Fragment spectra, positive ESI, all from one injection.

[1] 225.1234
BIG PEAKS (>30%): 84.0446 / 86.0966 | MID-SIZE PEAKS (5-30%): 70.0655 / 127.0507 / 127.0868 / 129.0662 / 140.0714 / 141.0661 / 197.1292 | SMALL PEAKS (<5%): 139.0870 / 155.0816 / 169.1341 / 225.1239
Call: The ion is C11H17N2O3+. Observed at 87 s.
Peaks: 225.1239 = C11H17N2O3+ precursor; 197.1292 = C10H17N2O2+ loss of CO; 169.1341 = C9H17N2O+ loss of C2O2; 141.0661 = C6H9N2O2+ loss of C5H8O; 140.0714 = C7H10NO2+ loss of C4H7NO; 129.0662 = C5H9N2O2+ loss of C6H8O; 127.0868 = C6H11N2O+ loss of C5H6O2; 127.0507 = C5H7N2O2+ loss of C6H10O; 86.0966 = C5H12N+ loss of C6H5NO3; 84.0446 = C4H6NO+ loss of C7H11NO2; 70.0655 = C4H8N+ loss of C7H9NO3

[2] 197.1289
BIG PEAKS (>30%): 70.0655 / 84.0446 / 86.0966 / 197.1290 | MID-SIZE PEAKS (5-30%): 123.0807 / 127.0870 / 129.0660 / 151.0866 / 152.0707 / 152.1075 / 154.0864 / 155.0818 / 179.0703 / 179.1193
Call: The ion is C10H17N2O2+. Observed at 87 s.
Peaks: 197.1290 = C10H17N2O2+ precursor; 179.1193 = C10H15N2O+ loss of H2O; 155.0818 = C7H11N2O2+ loss of C3H6; 154.0864 = C8H12NO2+ loss of C2H5N; 152.1075 = C9H14NO+ loss of CH3NO; 152.0707 = C8H10NO2+ loss of C2H7N; 151.0866 = C8H11N2O+ loss of C2H6O; 129.0660 = C5H9N2O2+ loss of C5H8; 127.0870 = C6H11N2O+ loss of C4H6O; 86.0966 = C5H12N+ loss of C5H5NO2; 84.0446 = C4H6NO+ loss of C6H11NO; 70.0655 = C4H8N+ loss of C6H9NO2

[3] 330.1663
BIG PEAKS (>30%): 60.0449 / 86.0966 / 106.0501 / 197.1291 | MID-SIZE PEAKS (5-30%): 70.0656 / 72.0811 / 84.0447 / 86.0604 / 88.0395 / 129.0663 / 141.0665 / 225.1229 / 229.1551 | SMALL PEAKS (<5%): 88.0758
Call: The ion is C14H24N3O6+. Likely class: Carboxylic acids and derivatives. Observed at 91 s.
Peaks: 229.1551 = C11H21N2O3+ loss of C3H3NO3; 225.1229 = C11H17N2O3+ loss of C3H7NO3; 197.1291 = C10H17N2O2+ loss of C4H7NO4; 141.0665 = C6H9N2O2+ loss of C8H15NO4; 129.0663 = C5H9N2O2+; 106.0501 = C3H8NO3+; 88.0758 = C4H10NO+; 88.0395 = C3H6NO2+; 86.0966 = C5H12N+; 86.0604 = C4H8NO+; 84.0447 = C4H6NO+; 72.0811 = C4H10N+; 70.0656 = C4H8N+; 60.0449 = C2H6NO+
Structure candidates, most likely first: Glu-Leu-Ser, CC(C)CC(NC(=O)C(N)CCC(=O)O)C(=O)NC(CO)C(=O)O as [M+H-H2O]+, p=12%; CC(C)CC(NC(=O)C1CCC(=O)N1)C(=O)NC(CO)C(=O)O as [M+H]+ (in silico), p=7%; Glu-Ile-Ser, CCC(C)C(NC(=O)C(N)CCC(=O)O)C(=O)NC(CO)C(=O)O as [M+H-H2O]+, p=4%; other, p=77%

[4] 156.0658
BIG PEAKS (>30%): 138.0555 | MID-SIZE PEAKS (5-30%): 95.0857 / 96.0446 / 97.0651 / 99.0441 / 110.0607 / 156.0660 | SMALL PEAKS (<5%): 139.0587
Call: Likely formula C7H9NO3 ([M+H]+, ion C7H10NO3+). Observed at 108 s.
Peaks: 156.0660 = C7H10NO3+ precursor; 138.0555 = C7H8NO2+ loss of H2O; 110.0607 = C6H8NO+ loss of CH2O2; 99.0441 = C5H7O2+ loss of C2H3NO; 97.0651 = C6H9O+ loss of CHNO2; 96.0446 = C5H6NO+ loss of C2H4O2
Structure candidates for C7H9NO3 [M+H]+, most likely first: 3-(5-oxo-1,2-dihydropyrrol-4-yl)propanoic acid, O=C(O)CCC1=CCNC1=O, p=21%; 3-(5-methyl-1,3-oxazol-4-yl)propanoic acid, Cc1ocnc1CCC(=O)O, p=5%; other, p=74%

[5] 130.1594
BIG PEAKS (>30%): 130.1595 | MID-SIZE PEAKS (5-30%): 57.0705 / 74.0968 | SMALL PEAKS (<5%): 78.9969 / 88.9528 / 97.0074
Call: The ion is C8H20N+. Observed at 88 s.
Peaks: 130.1595 = C8H20N+ precursor; 74.0968 = C4H12N+ loss of C4H8; 57.0705 = C4H9+ loss of C4H11N

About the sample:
Species: Homo sapiens
Acquired on: Q Exactive
Preparation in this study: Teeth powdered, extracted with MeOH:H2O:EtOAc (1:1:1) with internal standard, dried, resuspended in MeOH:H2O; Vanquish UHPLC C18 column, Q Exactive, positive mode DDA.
Sample metadata: method: C18 LC-MS/MS positive mode DDA, Q Exactive; treatment: peroxymonosulfate bleaching; material: tooth crown (enamel and dentin)
Dataset: phase 3 300 human teeth samples
